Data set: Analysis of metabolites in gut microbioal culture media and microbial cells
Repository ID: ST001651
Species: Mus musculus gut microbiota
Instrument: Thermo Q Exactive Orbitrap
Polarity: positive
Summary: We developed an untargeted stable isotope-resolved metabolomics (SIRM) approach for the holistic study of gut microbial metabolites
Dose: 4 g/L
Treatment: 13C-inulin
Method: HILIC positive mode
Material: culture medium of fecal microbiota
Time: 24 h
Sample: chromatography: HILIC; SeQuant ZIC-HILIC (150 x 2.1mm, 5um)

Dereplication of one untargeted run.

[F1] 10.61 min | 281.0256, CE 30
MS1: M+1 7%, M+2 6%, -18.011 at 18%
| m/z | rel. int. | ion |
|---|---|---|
| 281.0259 | 12 | C8H13N2O5S2+ precursor |
| 245.9890 | 10 | C8H8NO4S2+ (loss of H2O + NH3) |
| 235.0204 | 56 | C7H11N2O3S2+ (loss of CH2O2) |
| 217.9939 | 100 | C7H8NO3S2+ (loss of CH5NO2) |
| 203.9783 | 42 | C6H6NO3S2+ (loss of C2H7NO2) |
| 192.0322 | 25 | C6H10NO4S+ (loss of C2H3NOS) |
| 190.0167 | 31 | C6H8NO4S+ (loss of C2H5NOS) |
| 189.9990 | 9 | C6H8NO2S2+ (loss of C2H5NO3) |
| 175.9834 | 12 | C5H6NO2S2+ |
| 153.0658 | 26 | C7H9N2O2+ |
| 150.0494 | 14 |  |
| 148.0336 | 51 |  |
| 146.0270 | 75 | C5H8NO2S+ |
| 144.0114 | 14 | C5H6NO2S+ |
| 143.0341 | 11 | C6H7O4+ |
| 133.0148 | 20 | C5H9S2+ |
| 132.0114 | 20 | C4H6NO2S+ |
| 130.0863 | 26 | C6H12NO2+ |
| 122.0271 | 35 | C3H8NO2S+ |
| 120.0115 | 15 | C3H6NO2S+ |
| 117.0652 | 9 | C4H9N2O2+ |
| 100.0219 | 11 | C4H6NS+ |
| 90.0013 | 9 | C2H4NOS+ |
| 88.0398 | 23 | C3H6NO2+ |
| 84.0814 | 40 | C5H10N+ |
| 74.0793 | 8 |  |
| 72.0815 | 13 | C4H10N+ |
| 70.0659 | 14 | C4H8N+ |
Best formula C8H12N2O5S2 as [M+H]+; not identified further.

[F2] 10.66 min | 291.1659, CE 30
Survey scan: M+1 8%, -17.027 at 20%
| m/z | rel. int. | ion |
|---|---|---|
| 289.1480 | 14 |  |
| 274.1399 | 35 | C11H20N3O5+ (loss of NH3) |
| 256.1299 | 19 | C11H18N3O4+ (loss of H2O + NH3) |
| 248.1602 | 14 | C10H22N3O4+ (loss of HNCO) |
| 235.0924 | 13 |  |
| 226.1296 | 14 |  |
| 212.1392 | 18 | C10H18N3O2+ (loss of CH5NO3) |
| 175.1188 | 17 | C6H15N4O2+ |
| 174.0872 | 26 | C6H12N3O3+ |
| 171.1126 | 16 | C8H15N2O2+ |
| 155.0814 | 17 | C7H11N2O2+ |
| 148.0603 | 50 | C5H10NO4+ |
| 147.1127 | 66 | C6H15N2O2+ |
| 146.0270 | 37 |  |
| 145.0606 | 16 | C5H9N2O3+ |
| 137.0821 | 12 | C6H9N4+ |
| 132.0113 | 14 |  |
| 130.0863 | 92 | C6H12NO2+ |
| 130.0499 | 17 | C5H8NO3+ |
| 129.1023 | 100 | C6H13N2O+ |
| 117.0660 | 27 | C4H9N2O2+ |
| 116.0708 | 16 | C5H10NO2+ |
| 102.0553 | 18 | C4H8NO2+ |
| 100.0219 | 13 |  |
| 99.0556 | 12 | C4H7N2O+ |
| 84.0813 | 90 | C5H10N+ |
| 72.0815 | 15 | C4H10N+ |
| 70.0659 | 50 | C4H8N+ |
Ion formula probably C11H23N4O5+.
Structure candidates for C11H22N4O5 [M+H]+, most likely first: glycylseryllysine, NCCCCC(NC(=O)C(CO)NC(=O)CN)C(=O)O, p=14%; Ser-Gly-Lys, NCCCCC(NC(=O)CNC(=O)C(N)CO)C(=O)O, p=4%; other, p=82%

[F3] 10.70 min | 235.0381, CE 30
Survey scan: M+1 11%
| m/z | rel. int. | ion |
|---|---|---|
| 235.0382 | 3 | C7H11N2O5S+ precursor |
| 219.0981 | 2 |  |
| 216.0870 | 3 |  |
| 190.0170 | 2 |  |
| 189.0327 | 11 | C6H9N2O3S+ (loss of CH2O2) |
| 177.0047 | 5 |  |
| 176.0011 | 100 | C5H6NO4S+ (loss of C2H5NO) |
| 152.9913 | 5 |  |
| 152.0706 | 2 |  |
| 148.0602 | 3 |  |
| 147.1127 | 5 |  |
| 146.0269 | 3 |  |
| 144.9928 | 3 |  |
| 132.0114 | 5 | C4H6NO2S+ |
| 130.0863 | 14 |  |
| 129.9958 | 18 | C4H4NO2S+ |
| 129.1023 | 7 |  |
| 102.0828 | 3 |  |
| 101.1077 | 3 |  |
| 88.0947 | 2 |  |
| 88.0398 | 4 |  |
| 85.0847 | 3 |  |
| 84.0814 | 13 | C5H10N+ |
| 76.0949 | 4 |  |
| 74.0244 | 6 | C2H4NO2+ |
| 72.0815 | 7 | C4H10N+ |
| 70.0659 | 7 | C4H8N+ |
| 60.0452 | 7 | C2H6NO+ |
C7H11N2O5S+; most likely C7H10N2O5S as [M+H]+. No structure assigned. Likely class: Carboxylic acids and derivatives.

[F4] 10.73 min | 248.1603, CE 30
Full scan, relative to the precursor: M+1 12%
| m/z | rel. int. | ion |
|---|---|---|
| 248.1602 | 19 | C10H22N3O4+ precursor |
| 246.1557 | 3 |  |
| 231.1338 | 10 | C10H19N2O4+ (loss of NH3) |
| 230.1496 | 7 | C10H20N3O3+ (loss of H2O) |
| 213.1232 | 2 | C10H17N2O3+ (loss of H2O + NH3) |
| 201.9990 | 2 |  |
| 201.0327 | 10 |  |
| 200.9607 | 3 |  |
| 173.0378 | 4 |  |
| 148.0226 | 3 |  |
| 147.1127 | 10 | C6H15N2O2+ |
| 146.0270 | 6 |  |
| 143.0450 | 5 |  |
| 130.0863 | 5 | C6H12NO2+ |
| 130.0499 | 2 |  |
| 129.1023 | 30 | C6H13N2O+ |
| 127.1231 | 2 |  |
| 122.0272 | 3 |  |
| 117.1299 | 6 |  |
| 110.0715 | 3 |  |
| 102.0917 | 4 | C5H12NO+ |
| 101.1077 | 14 | C5H13N2+ |
| 100.1035 | 10 |  |
| 88.0399 | 2 |  |
| 85.0847 | 6 |  |
| 84.0814 | 100 | C5H10N+ |
| 72.0815 | 9 |  |
| 70.0659 | 5 | C4H8N+ |
Level 3: related to the [M+H]+ ion of Lysyl-serine, NCCCCC(N)C(=O)NC(CO)C(=O)O, with +CH2 (+14.0157 Da). Formula C10H21N3O4, [M+H]+. Treat the relationship as a lead only.

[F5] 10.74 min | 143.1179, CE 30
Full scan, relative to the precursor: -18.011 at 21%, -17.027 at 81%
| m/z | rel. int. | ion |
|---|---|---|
| 143.1178 | 15 | C7H15N2O+ precursor |
| 141.0657 | 7 |  |
| 127.0947 | 8 |  |
| 126.0914 | 100 | C7H12NO+ (loss of NH3) |
| 126.0009 | 4 |  |
| 125.1075 | 3 |  |
| 124.0587 | 3 |  |
| 123.0554 | 23 |  |
| 121.9663 | 13 |  |
| 114.0916 | 3 |  |
| 101.0600 | 9 |  |
| 100.1125 | 20 | C6H14N+ (loss of HNCO) |
| 100.0761 | 9 | C5H10NO+ (loss of C2H5N) |
| 100.0220 | 8 |  |
| 98.0969 | 20 | C6H12N+ (loss of CH3NO) |
| 98.0605 | 16 | C5H8NO+ (loss of C2H7N) |
| 98.0062 | 3 |  |
| 97.0653 | 2 |  |
| 96.0812 | 3 |  |
| 86.0970 | 4 |  |
| 85.0653 | 7 | C5H9O+ (loss of C2H6N2) |
| 84.0814 | 7 | C5H10N+ (loss of C2H5NO) |
| 84.0450 | 4 | C4H6NO+ (loss of C3H9N) |
| 81.0454 | 5 | C4H5N2+ (loss of C3H10O) |
| 73.0292 | 3 |  |
| 72.0815 | 22 | C4H10N+ (loss of C3H5NO) |
| 70.0659 | 7 | C4H8N+ (loss of C3H7NO) |
| 55.0551 | 5 | C4H7+ (loss of C3H8N2O) |
The ion is C7H15N2O+.

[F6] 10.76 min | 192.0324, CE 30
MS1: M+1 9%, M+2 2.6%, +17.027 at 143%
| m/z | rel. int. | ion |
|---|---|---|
| 192.0323 | 19 | C6H10NO4S+ precursor |
| 190.1073 | 4 |  |
| 189.9970 | 4 |  |
| 175.9832 | 3 |  |
| 175.0058 | 3 |  |
| 174.0760 | 8 |  |
| 173.0920 | 15 |  |
| 148.0338 | 5 |  |
| 147.0304 | 7 |  |
| 147.0044 | 17 |  |
| 146.0269 | 100 | C5H8NO2S+ (loss of CH2O2) |
| 144.0114 | 5 | C5H6NO2S+ (loss of CH4O2) |
| 132.0115 | 3 |  |
| 128.0707 | 3 |  |
| 120.0116 | 6 | C3H6NO2S+ (loss of C3H4O2) |
| 116.0708 | 11 | C5H10NO2+ (loss of CO2S) |
| 105.0008 | 10 | C3H5O2S+ (loss of C3H5NO2) |
| 101.0601 | 8 | C5H9O2+ (loss of CHNO2S) |
| 100.0760 | 10 | C5H10NO+ (loss of CO3S) |
| 100.0219 | 12 | C4H6NS+ (loss of C2H4O4) |
| 88.0398 | 24 | C3H6NO2+ |
| 86.9904 | 5 | C3H3OS+ |
| 84.0814 | 5 | C5H10N+ |
| 74.0066 | 5 | C2H4NS+ |
| 73.0291 | 4 |  |
| 72.0815 | 10 | C4H10N+ |
| 70.0659 | 3 |  |
| 58.9959 | 3 |  |
The ion is C6H10NO4S+. Likely class: Carboxylic acids and derivatives.

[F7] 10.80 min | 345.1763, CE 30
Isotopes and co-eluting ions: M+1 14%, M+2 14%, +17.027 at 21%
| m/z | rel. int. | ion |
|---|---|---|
| 345.1767 | 88 | C14H25N4O6+ precursor |
| 343.1723 | 27 |  |
| 328.1500 | 11 | C14H22N3O6+ (loss of NH3) |
| 327.1663 | 13 | C14H23N4O5+ (loss of H2O) |
| 310.1393 | 20 | C14H20N3O5+ (loss of H2O + NH3) |
| 301.1434 | 20 |  |
| 274.1572 | 16 |  |
| 265.0309 | 10 |  |
| 244.1289 | 19 | C10H18N3O4+ |
| 226.1185 | 74 | C10H16N3O3+ |
| 224.1138 | 16 | C8H18NO6+ |
| 214.1297 | 63 |  |
| 209.0920 | 79 | C10H13N2O3+ |
| 200.1140 | 19 |  |
| 199.0712 | 33 | C8H11N2O4+ |
| 199.0537 | 13 |  |
| 174.1349 | 18 |  |
| 167.0815 | 25 | C8H11N2O2+ |
| 155.0814 | 30 | C7H11N2O2+ |
| 147.1127 | 38 | C6H15N2O2+ |
| 144.0655 | 17 | C6H10NO3+ |
| 139.0866 | 11 | C7H11N2O+ |
| 130.0863 | 27 | C6H12NO2+ |
| 129.1023 | 100 | C6H13N2O+ |
| 101.1077 | 13 | C5H13N2+ |
| 84.0814 | 61 | C5H10N+ |
| 72.0815 | 18 | C4H10N+ |
| 70.0658 | 20 | C4H8N+ |
The ion is C14H25N4O6+.

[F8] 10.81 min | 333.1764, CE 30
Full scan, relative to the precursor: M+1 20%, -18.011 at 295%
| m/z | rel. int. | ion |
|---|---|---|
| 333.1746 | 15 | C13H25N4O6+ precursor |
| 317.1165 | 6 |  |
| 316.1500 | 7 | C13H22N3O6+ (loss of NH3) |
| 289.1289 | 5 |  |
| 270.1447 | 5 | C12H20N3O4+ (loss of CH5NO2) |
| 244.1332 | 5 |  |
| 240.1341 | 13 | C11H18N3O3+ (loss of C2H7NO3) |
| 211.1440 | 10 | C11H19N2O2+ |
| 210.1235 | 8 | C10H16N3O2+ |
| 209.1284 | 14 | C11H17N2O2+ |
| 204.1340 | 6 | C8H18N3O3+ |
| 187.0714 | 5 | C7H11N2O4+ |
| 174.0582 | 8 |  |
| 147.1127 | 7 | C6H15N2O2+ |
| 141.1022 | 6 | C7H13N2O+ |
| 135.0665 | 8 | C6H7N4+ |
| 134.0270 | 6 |  |
| 133.0971 | 6 | C5H13N2O2+ |
| 130.0864 | 7 | C6H12NO2+ |
| 129.1023 | 85 | C6H13N2O+ |
| 116.0708 | 11 | C5H10NO2+ |
| 115.1233 | 5 | C6H15N2+ |
| 115.0868 | 7 | C5H11N2O+ |
| 101.1077 | 15 | C5H13N2+ |
| 98.0968 | 24 | C6H12N+ |
| 84.0814 | 100 | C5H10N+ |
| 72.0815 | 45 | C4H10N+ |
| 70.0659 | 13 | C4H8N+ |
C13H25N4O6+; most likely C13H24N4O6 as [M+H]+. No structure assigned.

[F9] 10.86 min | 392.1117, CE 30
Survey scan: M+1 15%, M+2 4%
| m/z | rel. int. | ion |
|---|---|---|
| 245.0587 | 12 | C9H13N2O4S+ |
| 219.0972 | 4 |  |
| 218.0675 | 5 |  |
| 217.0639 | 57 | C8H13N2O3S+ |
| 148.0603 | 16 | C5H10NO4+ |
| 147.0304 | 6 |  |
| 146.0269 | 100 | C5H8NO2S+ |
| 130.0499 | 3 |  |
| 102.0553 | 3 |  |
| 100.0218 | 3 |  |
C14H22N3O8S+; most likely C14H21N3O8S as [M+H]+. No structure assigned. Likely class: Carboxylic acids and derivatives.

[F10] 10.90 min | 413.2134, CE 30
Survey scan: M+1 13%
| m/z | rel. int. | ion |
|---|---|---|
| 370.1037 | 44 |  |
| 336.1162 | 10 |  |
| 307.0412 | 9 |  |
| 281.0256 | 11 |  |
| 276.1548 | 22 |  |
| 266.1607 | 19 |  |
| 248.1504 | 9 |  |
| 241.0795 | 25 |  |
| 241.0615 | 13 |  |
| 241.0308 | 35 | C6H5N6O5+ |
| 231.1238 | 10 |  |
| 186.0218 | 9 |  |
| 177.9989 | 12 |  |
| 174.0670 | 10 | C9H8N3O+ |
| 170.0422 | 9 |  |
| 160.0426 | 11 |  |
| 159.0585 | 15 |  |
| 151.9834 | 27 |  |
| 146.0269 | 27 |  |
| 134.0269 | 14 |  |
| 132.0114 | 29 |  |
| 130.0499 | 62 | C5H8NO3+ |
| 129.1023 | 57 | C6H13N2O+ |
| 127.0866 | 9 | C6H11N2O+ |
| 122.0272 | 26 |  |
| 120.0115 | 39 |  |
| 110.0715 | 100 | C5H8N3+ |
| 84.0813 | 25 | C5H10N+ |
C17H29N6O6+; most likely C17H28N6O6 as [M+H]+. No structure assigned. Likely class: Polypeptides.
Structure candidates for C17H28N6O6 [M+H]+, most likely first: NCCCCC(NC(=O)C(N)Cc1cnc[nH]1)C(=O)NC(CCC(=O)O)C(=O)O, p=50%; other, p=50%

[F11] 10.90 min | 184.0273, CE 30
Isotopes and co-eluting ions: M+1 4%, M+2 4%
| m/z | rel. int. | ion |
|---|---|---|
| 184.0273 | 44 | C4H10NO5S+ precursor |
| 182.0927 | 5 |  |
| 167.1066 | 4 |  |
| 167.0927 | 9 |  |
| 167.0816 | 8 |  |
| 167.0450 | 28 |  |
| 165.0545 | 15 |  |
| 157.0971 | 4 |  |
| 147.0439 | 4 |  |
| 141.1385 | 5 |  |
| 139.1226 | 8 |  |
| 139.0500 | 3 |  |
| 138.0218 | 100 | C3H8NO3S+ (loss of CH2O2) |
| 136.0756 | 21 |  |
| 123.1169 | 5 |  |
| 123.0807 | 6 |  |
| 123.0442 | 6 |  |
| 119.0493 | 5 |  |
| 113.1075 | 12 |  |
| 95.0608 | 38 |  |
| 86.0970 | 4 |  |
| 84.0813 | 5 |  |
| 84.0449 | 4 | C4H6NO+ (loss of H4O4S) |
| 73.0291 | 7 | C3H5O2+ |
| 72.0815 | 17 |  |
| 70.0658 | 11 | C4H8N+ |
| 58.9958 | 3 |  |
| 56.0503 | 59 | C3H6N+ |
C4H10NO5S+; most likely C4H9NO5S as [M+H]+. No structure assigned.
Structure candidates for C4H9NO5S [M+H]+, most likely first: Homocysteic acid, NC(CCS(=O)(=O)O)C(=O)O, p=24%; 2-(2-sulfoethylamino)acetic acid, O=C(O)CNCCS(=O)(=O)O (in silico), p=3%; other, p=73%

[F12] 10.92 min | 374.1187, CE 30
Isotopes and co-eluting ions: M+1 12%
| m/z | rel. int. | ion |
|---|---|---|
| 372.1870 | 5 |  |
| 355.1607 | 5 |  |
| 243.0806 | 11 |  |
| 242.0768 | 100 | C9H12N3O5+ |
| 241.1291 | 11 |  |
| 226.1183 | 5 | C10H16N3O3+ |
| 226.0817 | 2 |  |
| 225.0700 | 6 |  |
| 224.0663 | 61 | C9H10N3O4+ |
| 223.1186 | 4 |  |
| 209.0919 | 5 | C10H13N2O3+ |
| 209.0554 | 5 | C9H9N2O4+ |
| 206.0558 | 7 | C9H8N3O3+ |
| 197.0750 | 2 |  |
| 196.0715 | 14 | C8H10N3O3+ |
| 178.0610 | 4 | C8H8N3O2+ |
| 147.1125 | 4 | C6H15N2O2+ |
| 146.0269 | 3 |  |
| 130.0863 | 3 |  |
| 129.1022 | 9 | C6H13N2O+ |
| 84.0813 | 11 | C5H10N+ |
| 70.0658 | 2 |  |
C14H20N3O9+; most likely C14H19N3O9 as [M+H]+. No structure assigned.
Structure candidates for C14H19N3O9 [M+H]+, most likely first: O=C(O)CCC(Nc1ccn(C2OC(CO)C(O)C2O)c(=O)n1)C(=O)O (in silico), p=18%; other, p=82%

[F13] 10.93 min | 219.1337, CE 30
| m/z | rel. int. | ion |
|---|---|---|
| 219.1338 | 20 | C9H19N2O4+ precursor |
| 202.1077 | 10 | C9H16NO4+ (loss of NH3) |
| 202.0708 | 39 |  |
| 201.9837 | 27 |  |
| 201.1231 | 10 | C9H17N2O3+ (loss of H2O) |
| 201.0978 | 6 |  |
| 184.0603 | 9 |  |
| 175.1188 | 24 |  |
| 173.1282 | 5 | C8H17N2O2+ (loss of CH2O2) |
| 156.1018 | 17 | C8H14NO2+ (loss of CH5NO2) |
| 156.0654 | 8 | C7H10NO3+ (loss of C2H9NO) |
| 146.0269 | 7 |  |
| 137.0371 | 9 |  |
| 136.0337 | 6 |  |
| 134.0447 | 8 | C4H8NO4+ (loss of C5H11N) |
| 131.0894 | 5 |  |
| 130.0863 | 79 | C6H12NO2+ (loss of C3H7NO2) |
| 129.1022 | 13 | C6H13N2O+ (loss of C3H6O3) |
| 122.0271 | 6 |  |
| 120.0115 | 39 |  |
| 116.0708 | 5 | C5H10NO2+ |
| 90.0287 | 10 |  |
| 88.0398 | 6 | C3H6NO2+ |
| 86.0606 | 13 | C4H8NO+ |
| 84.0813 | 100 | C5H10N+ |
| 72.0815 | 11 | C4H10N+ |
| 70.0659 | 22 | C4H8N+ |
| 58.0570 | 5 |  |
The ion is C9H19N2O4+. Likely class: Carboxylic acids and derivatives.

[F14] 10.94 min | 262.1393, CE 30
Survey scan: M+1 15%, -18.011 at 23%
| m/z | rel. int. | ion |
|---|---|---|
| 262.1391 | 16 | C10H20N3O5+ precursor |
| 260.1430 | 3 |  |
| 245.1278 | 2 |  |
| 245.1126 | 12 | C10H17N2O5+ (loss of NH3) |
| 244.1296 | 3 |  |
| 243.1269 | 3 |  |
| 243.1157 | 11 |  |
| 225.1167 | 3 |  |
| 199.1074 | 8 | C9H15N2O3+ (loss of CH5NO2) |
| 196.1163 | 3 |  |
| 195.1126 | 9 |  |
| 185.1284 | 7 | C9H17N2O2+ (loss of CH3NO3) |
| 147.1126 | 14 | C6H15N2O2+ |
| 146.0269 | 8 |  |
| 136.0756 | 7 | C8H10NO+ |
| 134.0811 | 3 |  |
| 132.0113 | 5 |  |
| 130.0862 | 28 | C6H12NO2+ |
| 130.0498 | 6 | C5H8NO3+ |
| 129.1022 | 23 | C6H13N2O+ |
| 118.0864 | 2 |  |
| 116.0708 | 3 |  |
| 106.0686 | 3 |  |
| 101.1077 | 15 | C5H13N2+ |
| 85.0847 | 6 |  |
| 84.0813 | 100 | C5H10N+ |
| 72.0814 | 3 |  |
| 70.0658 | 14 | C4H8N+ |
The ion is C10H20N3O5+. Likely class: Carboxylic acids and derivatives.

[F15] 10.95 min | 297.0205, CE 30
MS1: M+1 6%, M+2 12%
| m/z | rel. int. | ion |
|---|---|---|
| 295.1489 | 3 |  |
| 251.0154 | 6 | C7H11N2O4S2+ (loss of CH2O2) |
| 207.9729 | 13 | C5H6NO4S2+ (loss of C3H7NO2) |
| 189.9625 | 43 | C5H4NO3S2+ |
| 180.0865 | 3 |  |
| 178.0164 | 6 | C5H8NO4S+ |
| 177.9990 | 7 | C5H8NO2S2+ |
| 177.1417 | 3 |  |
| 177.0049 | 4 |  |
| 176.0010 | 100 | C5H6NO4S+ |
| 175.0898 | 13 |  |
| 173.9855 | 7 | C5H4NO4S+ |
| 163.9833 | 12 | C4H6NO2S2+ |
| 158.0633 | 6 | C7H12NOS+ |
| 153.9990 | 5 | C3H8NO2S2+ |
| 152.0703 | 3 |  |
| 148.0337 | 4 |  |
| 146.0269 | 4 | C5H8NO2S+ |
| 129.1021 | 4 |  |
| 122.0270 | 8 | C3H8NO2S+ |
| 120.0115 | 100 | C3H6NO2S+ |
| 116.0707 | 14 | C5H10NO2+ |
| 110.0714 | 3 |  |
| 88.0398 | 4 |  |
| 84.0813 | 7 | C5H10N+ |
| 74.0066 | 53 | C2H4NS+ |
| 72.0815 | 17 | C4H10N+ |
| 70.0658 | 10 | C4H8N+ |
C8H13N2O6S2+; most likely C8H12N2O6S2 as [M+H]+. No structure assigned. Likely class: Carboxylic acids and derivatives.

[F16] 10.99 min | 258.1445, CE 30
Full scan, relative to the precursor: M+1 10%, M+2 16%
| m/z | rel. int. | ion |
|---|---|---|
| 258.1444 | 81 | C11H20N3O4+ precursor |
| 243.1157 | 11 |  |
| 242.1220 | 13 |  |
| 241.1179 | 100 | C11H17N2O4+ (loss of NH3) |
| 240.1704 | 3 |  |
| 240.1338 | 8 | C11H18N3O3+ (loss of H2O) |
| 224.1111 | 8 |  |
| 223.1435 | 4 |  |
| 223.1074 | 55 | C11H15N2O3+ (loss of H2O + NH3) |
| 222.1233 | 6 | C11H16N3O2+ (loss of 2 H2O) |
| 213.1231 | 7 | C10H17N2O3+ (loss of CH3NO) |
| 196.1165 | 3 |  |
| 195.1126 | 30 | C10H15N2O2+ (loss of CH5NO2) |
| 181.0606 | 2 |  |
| 167.1177 | 3 |  |
| 167.0449 | 8 |  |
| 139.0501 | 6 | C6H7N2O2+ |
| 136.1062 | 3 |  |
| 130.1057 | 3 |  |
| 129.1022 | 42 | C6H13N2O+ |
| 129.0658 | 6 | C5H9N2O2+ |
| 122.0271 | 2 |  |
| 112.0759 | 10 | C6H10NO+ |
| 89.0980 | 3 |  |
| 84.0813 | 26 | C5H10N+ |
| 84.0448 | 7 | C4H6NO+ |
| 72.0815 | 4 |  |
| 70.0658 | 3 |  |
The ion is C11H20N3O4+. Likely class: Carboxylic acids and derivatives.

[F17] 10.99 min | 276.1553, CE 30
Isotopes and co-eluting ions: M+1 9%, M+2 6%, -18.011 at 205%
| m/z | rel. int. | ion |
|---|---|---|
| 276.1546 | 17 | C11H22N3O5+ precursor |
| 260.1467 | 3 |  |
| 259.1432 | 18 |  |
| 259.1278 | 12 |  |
| 258.1457 | 36 | C11H20N3O4+ (loss of H2O) |
| 257.1427 | 4 |  |
| 240.1353 | 10 | C11H18N3O3+ (loss of 2 H2O) |
| 213.1230 | 7 | C10H17N2O3+ (loss of CH5NO2) |
| 197.0919 | 5 | C9H13N2O3+ (loss of C2H9NO2) |
| 175.1189 | 6 |  |
| 172.0965 | 5 | C8H14NO3+ |
| 147.1127 | 25 | C6H15N2O2+ |
| 146.0269 | 5 |  |
| 130.0862 | 31 | C6H12NO2+ |
| 130.0499 | 8 | C5H8NO3+ |
| 129.1022 | 30 | C6H13N2O+ |
| 122.0634 | 6 |  |
| 121.0875 | 23 |  |
| 120.0116 | 4 |  |
| 112.0872 | 3 |  |
| 103.0771 | 6 |  |
| 101.1077 | 9 | C5H13N2+ |
| 85.0846 | 5 |  |
| 84.0813 | 100 | C5H10N+ |
| 84.0449 | 6 | C4H6NO+ |
| 72.0815 | 3 |  |
| 70.0659 | 7 | C4H8N+ |
| 60.0565 | 5 |  |
C11H22N3O5+; most likely C11H21N3O5 as [M+H]+. No structure assigned. Likely class: Carboxylic acids and derivatives.
Structure candidates for C11H21N3O5 [M+H]+, most likely first: gamma-Glutamyllysine, NCCCCC(NC(=O)CCC(N)C(=O)O)C(=O)O, p=18%; lysylglutamic acid, NCCCCC(N)C(=O)NC(CCC(=O)O)C(=O)O, p=10%; other, p=72%

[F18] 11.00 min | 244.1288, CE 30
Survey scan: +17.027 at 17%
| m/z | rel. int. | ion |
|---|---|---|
| 244.1289 | 69 | C10H18N3O4+ precursor |
| 242.1588 | 6 |  |
| 228.1061 | 12 |  |
| 227.1023 | 100 | C10H15N2O4+ (loss of NH3) |
| 226.1184 | 7 | C10H16N3O3+ (loss of H2O) |
| 224.0666 | 7 |  |
| 210.0955 | 8 |  |
| 209.0919 | 81 | C10H13N2O3+ (loss of H2O + NH3) |
| 201.9836 | 15 |  |
| 181.0968 | 6 | C9H13N2O2+ (loss of CH5NO2) |
| 167.0814 | 16 | C8H11N2O2+ (loss of C2H7NO2) |
| 153.9791 | 44 |  |
| 151.9834 | 6 |  |
| 146.0269 | 30 |  |
| 139.0864 | 11 | C7H11N2O+ |
| 129.1022 | 13 | C6H13N2O+ |
| 124.0229 | 10 |  |
| 122.0271 | 24 |  |
| 122.0073 | 17 |  |
| 120.0115 | 78 |  |
| 116.0707 | 6 | C5H10NO2+ |
| 88.0399 | 6 | C3H6NO2+ |
| 84.0813 | 15 | C5H10N+ |
| 84.0449 | 7 | C4H6NO+ |
| 74.0243 | 12 | C2H4NO2+ |
| 74.0066 | 9 |  |
| 72.0815 | 8 | C4H10N+ |
| 70.0659 | 19 | C4H8N+ |
The ion is C10H18N3O4+.

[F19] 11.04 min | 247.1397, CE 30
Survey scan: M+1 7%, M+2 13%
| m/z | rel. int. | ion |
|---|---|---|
| 247.1397 | 100 | C9H19N4O4+ precursor |
| 230.1133 | 4 | C9H16N3O4+ (loss of NH3) |
| 229.1292 | 9 | C9H17N4O3+ (loss of H2O) |
| 203.1137 | 3 |  |
| 202.1184 | 14 | C8H16N3O3+ (loss of CH3NO) |
| 188.0915 | 3 |  |
| 175.1188 | 5 |  |
| 159.0763 | 20 |  |
| 158.0923 | 21 | C6H12N3O2+ (loss of C3H7NO2) |
| 146.0269 | 3 |  |
| 144.0654 | 4 |  |
| 142.0862 | 5 |  |
| 133.0971 | 22 | C5H13N2O2+ |
| 132.0767 | 31 | C4H10N3O2+ |
| 130.0974 | 3 |  |
| 130.0863 | 5 | C6H12NO2+ |
| 117.0741 | 3 |  |
| 116.0708 | 56 | C5H10NO2+ |
| 115.0868 | 15 | C5H11N2O+ |
| 115.0504 | 6 | C4H7N2O2+ |
| 114.0664 | 9 |  |
| 112.0872 | 4 | C5H10N3+ |
| 90.0555 | 5 |  |
| 87.0558 | 5 |  |
| 84.0813 | 5 |  |
| 72.0815 | 5 | C4H10N+ |
| 70.0659 | 28 | C4H8N+ |
| 60.0565 | 5 |  |
Level 3: related to the [M+H]+ ion of Targinine, CNC(=N)NCCCC(N)C(=O)O, with +C2H2O2 (+58.0055 Da). Ion C9H19N4O4+, neutral C9H18N4O4. The formula is firmer than the structure.

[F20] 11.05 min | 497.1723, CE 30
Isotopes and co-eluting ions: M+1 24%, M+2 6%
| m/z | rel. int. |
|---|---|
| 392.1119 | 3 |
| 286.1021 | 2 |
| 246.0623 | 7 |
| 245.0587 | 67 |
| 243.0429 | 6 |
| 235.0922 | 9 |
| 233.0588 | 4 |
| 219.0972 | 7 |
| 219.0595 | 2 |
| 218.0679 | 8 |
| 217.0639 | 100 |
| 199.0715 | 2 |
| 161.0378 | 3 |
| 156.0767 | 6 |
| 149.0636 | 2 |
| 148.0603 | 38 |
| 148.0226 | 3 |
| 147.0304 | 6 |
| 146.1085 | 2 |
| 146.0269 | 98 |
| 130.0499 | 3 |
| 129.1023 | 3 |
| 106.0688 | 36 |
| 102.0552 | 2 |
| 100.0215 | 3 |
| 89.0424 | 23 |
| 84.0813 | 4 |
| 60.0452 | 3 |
No confident match or formula.
